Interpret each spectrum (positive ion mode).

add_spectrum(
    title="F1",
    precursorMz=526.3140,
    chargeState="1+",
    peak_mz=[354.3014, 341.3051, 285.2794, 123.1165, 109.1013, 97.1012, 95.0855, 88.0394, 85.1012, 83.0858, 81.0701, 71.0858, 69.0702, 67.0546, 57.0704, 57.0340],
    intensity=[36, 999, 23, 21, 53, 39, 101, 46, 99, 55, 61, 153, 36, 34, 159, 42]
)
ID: Ion formula C24H49NO9P+; adduct and structure open. Likely class: Glycerophospholipids. Estimated probability 1.00. Retention time: 6.6 min.
Assigned peaks: 57.0340: C3H5O+; 57.0704: C4H9+; 71.0858: C5H11+; 81.0701: C6H9+; 83.0858: C6H11+; 85.1012: C6H13+; 88.0394: C3H6NO2+; 95.0855: C7H11+; 109.1013: C8H13+; 341.3051: C21H41O3+

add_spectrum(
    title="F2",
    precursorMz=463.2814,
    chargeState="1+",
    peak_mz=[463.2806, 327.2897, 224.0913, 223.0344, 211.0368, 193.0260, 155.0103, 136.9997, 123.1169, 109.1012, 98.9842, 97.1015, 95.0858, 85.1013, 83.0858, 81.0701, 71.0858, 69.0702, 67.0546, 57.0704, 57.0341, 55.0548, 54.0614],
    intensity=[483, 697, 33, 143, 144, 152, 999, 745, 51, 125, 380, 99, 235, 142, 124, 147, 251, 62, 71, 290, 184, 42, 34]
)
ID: Ion formula C23H44O7P+; adduct and structure open. This ion alone may not settle the call. Estimated probability 0.90. Retention time: 6.7 min.
Assigned peaks: 55.0548: C4H7+; 57.0341: C3H5O+; 57.0704: C4H9+; 67.0546: C5H7+; 69.0702: C5H9+; 71.0858: C5H11+; 81.0701: C6H9+; 83.0858: C6H11+; 85.1013: C6H13+; 95.0858: C7H11+; 97.1015: C7H13+; 98.9842: H4O4P+; 109.1012: C8H13+; 123.1169: C9H15+; 136.9997: C3H6O4P+; 155.0103: C3H8O5P+; 193.0260: C6H10O5P+; 211.0368: C6H12O6P+; 327.2897: C20H39O3+; 463.2806: C23H44O7P+ precursor

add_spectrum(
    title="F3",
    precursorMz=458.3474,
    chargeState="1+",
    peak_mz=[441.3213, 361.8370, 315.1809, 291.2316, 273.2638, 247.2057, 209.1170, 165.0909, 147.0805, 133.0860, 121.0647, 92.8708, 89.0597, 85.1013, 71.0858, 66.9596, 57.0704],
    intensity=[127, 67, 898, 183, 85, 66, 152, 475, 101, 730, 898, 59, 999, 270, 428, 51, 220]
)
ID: Ion formula C25H48NO6+; adduct and structure open. Likely class: Benzene and substituted derivatives. Estimated probability 1.00. Retention time: 7.0 min.
Assigned peaks: 57.0704: C4H9+; 71.0858: C5H11+; 85.1013: C6H13+; 121.0647: C8H9O+; 147.0805: C10H11O+; 165.0909: C10H13O2+; 209.1170: C12H17O3+; 247.2057: C17H27O+; 315.1809: C16H27O6+; 441.3213: C25H45O6+

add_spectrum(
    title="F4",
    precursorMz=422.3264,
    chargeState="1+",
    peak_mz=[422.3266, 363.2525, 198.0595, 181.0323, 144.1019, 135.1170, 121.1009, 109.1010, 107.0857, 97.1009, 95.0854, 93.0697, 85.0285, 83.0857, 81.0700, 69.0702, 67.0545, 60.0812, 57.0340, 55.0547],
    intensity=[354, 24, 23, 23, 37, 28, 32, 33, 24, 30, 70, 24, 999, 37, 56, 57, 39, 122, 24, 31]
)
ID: acylcarnitine; CAR 18:3; C25H43NO4; [M+H]+. Retention time: 6.4 min.
Assigned peaks: 60.0812: C3H10N+; 69.0702: C5H9+; 81.0700: C6H9+; 85.0285: C4H5O2+; 95.0854: C7H11+; 422.3266: C25H44NO4+ precursor

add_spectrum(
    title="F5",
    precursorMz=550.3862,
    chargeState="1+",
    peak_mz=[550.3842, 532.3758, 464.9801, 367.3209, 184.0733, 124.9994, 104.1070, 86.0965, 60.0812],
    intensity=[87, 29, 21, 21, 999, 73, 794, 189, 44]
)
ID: Level 3: LPC 20:1 | C28H56NO7P | [M+H]+. Retention time: 7.1 min.
Assigned peaks: 60.0812: C3H10N+; 86.0965: C5H12N+; 104.1070: C5H14NO+; 124.9994: C2H6O4P+; 184.0733: C5H15NO4P+; 550.3842: C28H57NO7P+ precursor

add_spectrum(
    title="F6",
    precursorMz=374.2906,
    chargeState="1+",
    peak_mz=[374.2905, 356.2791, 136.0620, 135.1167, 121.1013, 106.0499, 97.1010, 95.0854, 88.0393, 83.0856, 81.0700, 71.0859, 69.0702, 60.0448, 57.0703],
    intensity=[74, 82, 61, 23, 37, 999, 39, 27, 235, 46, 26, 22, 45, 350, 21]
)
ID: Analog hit: 3-hydroxyhexadecanoyl serine | CCCCCCCCCCCCCC(O)CC(=O)NC(CO)C(=O)O | [M+H]+ | delta +14.0157 | +CH2. That gives C20H39NO5 ([M+H]+). Likely change: one more CH2 (methylated form or homolog). Retention time: 6.5 min.
Assigned peaks: 57.0703: C4H9+; 60.0448: C2H6NO+; 69.0702: C5H9+; 71.0859: C5H11+; 81.0700: C6H9+; 83.0856: C6H11+; 88.0393: C3H6NO2+; 95.0854: C7H11+; 97.1010: C7H13+; 106.0499: C3H8NO3+; 121.1013: C9H13+; 135.1167: C10H15+; 356.2791: C20H38NO4+; 374.2905: C20H40NO5+ precursor

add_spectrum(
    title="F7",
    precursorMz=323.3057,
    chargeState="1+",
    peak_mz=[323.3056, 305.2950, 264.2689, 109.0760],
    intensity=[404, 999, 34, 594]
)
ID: Ion formula C20H39N2O+; adduct and structure open. Estimated probability 0.99. Retention time: 6.5 min.
Assigned peaks: 109.0760: C6H9N2+; 305.2950: C20H37N2+; 323.3056: C20H39N2O+ precursor

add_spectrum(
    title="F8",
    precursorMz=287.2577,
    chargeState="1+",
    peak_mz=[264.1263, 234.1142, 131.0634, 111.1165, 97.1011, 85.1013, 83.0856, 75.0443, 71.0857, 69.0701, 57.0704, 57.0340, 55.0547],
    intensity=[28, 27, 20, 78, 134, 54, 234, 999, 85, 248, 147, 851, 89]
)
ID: Likely formula C17H34O3 ([M+H]+, ion C17H35O3+). Estimated probability 0.98. Retention time: 6.2 min.
Assigned peaks: 55.0547: C4H7+; 57.0340: C3H5O+; 57.0704: C4H9+; 69.0701: C5H9+; 71.0857: C5H11+; 75.0443: C3H7O2+; 83.0856: C6H11+; 85.1013: C6H13+; 97.1011: C7H13+; 111.1165: C8H15+

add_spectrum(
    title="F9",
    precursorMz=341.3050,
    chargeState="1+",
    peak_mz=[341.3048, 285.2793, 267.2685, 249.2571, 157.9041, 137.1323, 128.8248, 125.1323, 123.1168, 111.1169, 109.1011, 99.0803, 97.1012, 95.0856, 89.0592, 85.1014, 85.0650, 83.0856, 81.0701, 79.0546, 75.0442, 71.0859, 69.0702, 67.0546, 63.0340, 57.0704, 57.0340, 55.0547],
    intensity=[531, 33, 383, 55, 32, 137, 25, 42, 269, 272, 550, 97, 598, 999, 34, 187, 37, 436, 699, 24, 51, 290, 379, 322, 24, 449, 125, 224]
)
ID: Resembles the [M+H-H2O]+ spectrum of MG 14:0 (m/z 285.2424); the precursor differs by +C4H8. Ion formula C21H41O3+. Reads as C4H8 more (longer chain). The formula is firmer than the structure. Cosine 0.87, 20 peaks. Retention time: 7.0 min.
Assigned peaks: 55.0547: C4H7+; 57.0340: C3H5O+; 57.0704: C4H9+; 67.0546: C5H7+; 69.0702: C5H9+; 71.0859: C5H11+; 81.0701: C6H9+; 83.0856: C6H11+; 85.0650: C5H9O+; 85.1014: C6H13+; 95.0856: C7H11+; 97.1012: C7H13+; 109.1011: C8H13+; 111.1169: C8H15+; 123.1168: C9H15+; 125.1323: C9H17+; 137.1323: C10H17+; 249.2571: C18H33+; 267.2685: C18H35O+; 285.2793: C18H37O2+; 341.3048: C21H41O3+ precursor

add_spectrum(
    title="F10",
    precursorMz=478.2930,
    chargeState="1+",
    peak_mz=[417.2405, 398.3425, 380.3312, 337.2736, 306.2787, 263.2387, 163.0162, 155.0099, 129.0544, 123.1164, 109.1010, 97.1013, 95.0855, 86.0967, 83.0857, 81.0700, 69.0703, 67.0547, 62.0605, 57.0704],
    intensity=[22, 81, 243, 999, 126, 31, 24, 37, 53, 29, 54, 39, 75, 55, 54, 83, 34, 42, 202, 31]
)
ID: Fragments are those of a lysophosphatidylethanolamine. Mass fits LPE 18:2, C23H44NO7P, as [M+H]+. Retention time: 6.3 min.
Assigned peaks: 62.0605: C2H8NO+; 67.0547: C5H7+; 81.0700: C6H9+; 83.0857: C6H11+; 95.0855: C7H11+; 109.1010: C8H13+; 129.0544: C6H9O3+; 306.2787: C20H36NO+; 337.2736: C21H37O3+

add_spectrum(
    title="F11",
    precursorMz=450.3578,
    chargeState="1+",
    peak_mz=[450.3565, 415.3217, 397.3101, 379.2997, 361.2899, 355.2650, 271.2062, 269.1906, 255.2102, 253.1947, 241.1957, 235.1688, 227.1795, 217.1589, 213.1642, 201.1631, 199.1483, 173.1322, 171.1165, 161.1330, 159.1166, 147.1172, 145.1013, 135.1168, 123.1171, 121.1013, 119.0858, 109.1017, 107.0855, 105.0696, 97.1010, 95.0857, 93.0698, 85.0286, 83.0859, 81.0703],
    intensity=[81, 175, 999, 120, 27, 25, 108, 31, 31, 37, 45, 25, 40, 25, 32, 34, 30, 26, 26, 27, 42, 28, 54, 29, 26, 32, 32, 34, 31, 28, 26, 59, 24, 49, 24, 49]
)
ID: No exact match. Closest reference: trihydroxycholestanoic acid, CC(CCCC(C)C1CCC2C3C(O)CC4CC(O)CCC4(C)C3CC(O)C12C)C(=O)O ([M+NH4]+ 468.3684), shifted by -18.0106 (-H2O). Ion formula C27H48NO4+. The formula is firmer than the structure. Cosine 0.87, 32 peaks. Retention time: 6.9 min.
Assigned peaks: 81.0703: C6H9+; 93.0698: C7H9+; 95.0857: C7H11+; 97.1010: C7H13+; 105.0696: C8H9+; 107.0855: C8H11+; 109.1017: C8H13+; 119.0858: C9H11+; 121.1013: C9H13+; 123.1171: C9H15+; 135.1168: C10H15+; 145.1013: C11H13+; 147.1172: C11H15+; 159.1166: C12H15+; 161.1330: C12H17+; 171.1165: C13H15+; 173.1322: C13H17+; 199.1483: C15H19+; 201.1631: C15H21+; 213.1642: C16H21+; 217.1589: C15H21O+; 227.1795: C17H23+; 235.1688: C15H23O2+; 241.1957: C18H25+; 361.2899: C27H37+; 379.2997: C27H39O+; 397.3101: C27H41O2+; 415.3217: C27H43O3+; 450.3565: C27H48NO4+ precursor

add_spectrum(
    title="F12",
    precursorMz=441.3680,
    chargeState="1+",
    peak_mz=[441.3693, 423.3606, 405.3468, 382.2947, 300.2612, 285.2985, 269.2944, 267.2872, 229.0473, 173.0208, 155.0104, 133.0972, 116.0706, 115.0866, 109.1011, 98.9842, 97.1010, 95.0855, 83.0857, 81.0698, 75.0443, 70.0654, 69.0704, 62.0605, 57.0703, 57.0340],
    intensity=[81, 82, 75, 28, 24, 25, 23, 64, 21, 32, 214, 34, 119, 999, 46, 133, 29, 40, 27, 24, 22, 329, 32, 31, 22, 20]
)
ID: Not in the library, but it fragments like FA 17:1 amide of ornithine offset by +58.0419 = +C3H6O. Likely C25H48N2O4, observed as [M+H]+. The scaffold is a hypothesis. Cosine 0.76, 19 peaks. Retention time: 6.4 min.
Assigned peaks: 57.0703: C4H9+; 69.0704: C5H9+; 70.0654: C4H8N+; 81.0698: C6H9+; 83.0857: C6H11+; 95.0855: C7H11+; 97.1010: C7H13+; 109.1011: C8H13+; 115.0866: C5H11N2O+; 116.0706: C5H10NO2+; 133.0972: C5H13N2O2+; 405.3468: C25H45N2O2+; 441.3693: C25H49N2O4+ precursor

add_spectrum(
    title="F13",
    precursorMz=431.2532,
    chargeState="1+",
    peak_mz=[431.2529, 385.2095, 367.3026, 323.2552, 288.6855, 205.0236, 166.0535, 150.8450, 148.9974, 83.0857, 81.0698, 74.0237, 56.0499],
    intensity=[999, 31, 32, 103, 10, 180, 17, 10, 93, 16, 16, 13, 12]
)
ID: Likely formula C20H41O6P ([M+Na]+, ion C20H41NaO6P+). Estimated probability 0.99. Retention time: 6.9 min.
Assigned peaks: 81.0698: C6H9+; 83.0857: C6H11+; 148.9974: C2H7NaO4P+; 205.0236: C5H11NaO5P+; 323.2552: C18H36NaO3+; 431.2529: C20H41NaO6P+ precursor

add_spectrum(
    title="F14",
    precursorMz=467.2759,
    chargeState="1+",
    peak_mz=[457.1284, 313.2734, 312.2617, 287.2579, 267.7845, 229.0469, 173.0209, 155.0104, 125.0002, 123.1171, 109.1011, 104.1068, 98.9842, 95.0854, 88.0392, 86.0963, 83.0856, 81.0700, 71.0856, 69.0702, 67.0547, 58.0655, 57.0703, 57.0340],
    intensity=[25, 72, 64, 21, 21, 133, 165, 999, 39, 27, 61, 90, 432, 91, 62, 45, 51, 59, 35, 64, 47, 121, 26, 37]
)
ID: Likely formula C22H43O8P ([M+H]+, ion C22H44O8P+). Likely class: Glycerophospholipids. Estimated probability 0.91. Retention time: 6.2 min.
Assigned peaks: 67.0547: C5H7+; 69.0702: C5H9+; 81.0700: C6H9+; 83.0856: C6H11+; 95.0854: C7H11+; 98.9842: H4O4P+; 109.1011: C8H13+; 155.0104: C3H8O5P+; 173.0209: C3H10O6P+; 229.0469: C6H14O7P+; 313.2734: C19H37O3+

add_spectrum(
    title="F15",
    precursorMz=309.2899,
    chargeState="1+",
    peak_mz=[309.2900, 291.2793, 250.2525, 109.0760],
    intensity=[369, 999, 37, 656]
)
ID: Ion formula C19H37N2O+; adduct and structure open. Estimated probability 1.00. Retention time: 6.1 min.
Assigned peaks: 109.0760: C6H9N2+; 291.2793: C19H35N2+; 309.2900: C19H37N2O+ precursor

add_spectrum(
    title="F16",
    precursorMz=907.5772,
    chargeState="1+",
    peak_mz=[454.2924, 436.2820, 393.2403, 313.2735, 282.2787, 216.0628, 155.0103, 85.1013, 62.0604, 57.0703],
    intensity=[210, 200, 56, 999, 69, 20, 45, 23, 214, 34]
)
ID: Ion formula C42H89N2O14P2+; adduct and structure open. Likely class: Glycerophospholipids. Estimated probability 0.99. Retention time: 6.2 min.
Assigned peaks: 62.0604: C2H8NO+; 155.0103: C3H8O5P+; 282.2787: C18H36NO+; 313.2735: C19H37O3+; 393.2403: C19H38O6P+; 436.2820: C21H43NO6P+; 454.2924: C21H45NO7P+

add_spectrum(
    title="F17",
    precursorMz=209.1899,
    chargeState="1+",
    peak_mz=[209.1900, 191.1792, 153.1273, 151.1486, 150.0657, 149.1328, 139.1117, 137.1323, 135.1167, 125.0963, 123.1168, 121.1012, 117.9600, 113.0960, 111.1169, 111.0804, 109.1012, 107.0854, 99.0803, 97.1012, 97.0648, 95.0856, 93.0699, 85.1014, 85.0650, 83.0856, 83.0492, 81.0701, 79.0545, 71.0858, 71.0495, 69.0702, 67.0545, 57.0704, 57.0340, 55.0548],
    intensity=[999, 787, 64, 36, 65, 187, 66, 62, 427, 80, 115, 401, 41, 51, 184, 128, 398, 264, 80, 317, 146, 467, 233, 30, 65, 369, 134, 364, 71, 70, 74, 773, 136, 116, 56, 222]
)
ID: FA 14:1, C14H26O2, [M+H-H2O]+ (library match). Class: fatty acid. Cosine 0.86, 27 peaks. Retention time: 7.0 min.
Assigned peaks: 79.0545: C6H7+; 81.0701: C6H9+; 83.0492: C5H7O+; 83.0856: C6H11+; 85.0650: C5H9O+; 85.1014: C6H13+; 93.0699: C7H9+; 95.0856: C7H11+; 97.0648: C6H9O+; 97.1012: C7H13+; 99.0803: C6H11O+; 107.0854: C8H11+; 109.1012: C8H13+; 111.0804: C7H11O+; 111.1169: C8H15+; 113.0960: C7H13O+; 121.1012: C9H13+; 123.1168: C9H15+; 125.0963: C8H13O+; 135.1167: C10H15+; 137.1323: C10H17+; 139.1117: C9H15O+; 149.1328: C11H17+; 151.1486: C11H19+; 153.1273: C10H17O+; 191.1792: C14H23+; 209.1900: C14H25O+ precursor

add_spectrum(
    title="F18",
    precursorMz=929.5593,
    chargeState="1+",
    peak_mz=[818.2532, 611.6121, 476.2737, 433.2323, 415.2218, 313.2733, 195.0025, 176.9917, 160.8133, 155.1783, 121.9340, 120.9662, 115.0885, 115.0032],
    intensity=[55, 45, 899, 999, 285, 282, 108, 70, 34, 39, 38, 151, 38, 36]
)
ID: Ion formula C42H88N2NaO14P2+; adduct and structure open. Likely class: Glycerophospholipids. Estimated probability 0.96. Retention time: 6.2 min.
Assigned peaks: 176.9917: C3H7NaO5P+; 195.0025: C3H9NaO6P+; 476.2737: C21H44NNaO7P+

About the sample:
Source given for the study: environmental samples
Instrument: Q Exactive
Preparation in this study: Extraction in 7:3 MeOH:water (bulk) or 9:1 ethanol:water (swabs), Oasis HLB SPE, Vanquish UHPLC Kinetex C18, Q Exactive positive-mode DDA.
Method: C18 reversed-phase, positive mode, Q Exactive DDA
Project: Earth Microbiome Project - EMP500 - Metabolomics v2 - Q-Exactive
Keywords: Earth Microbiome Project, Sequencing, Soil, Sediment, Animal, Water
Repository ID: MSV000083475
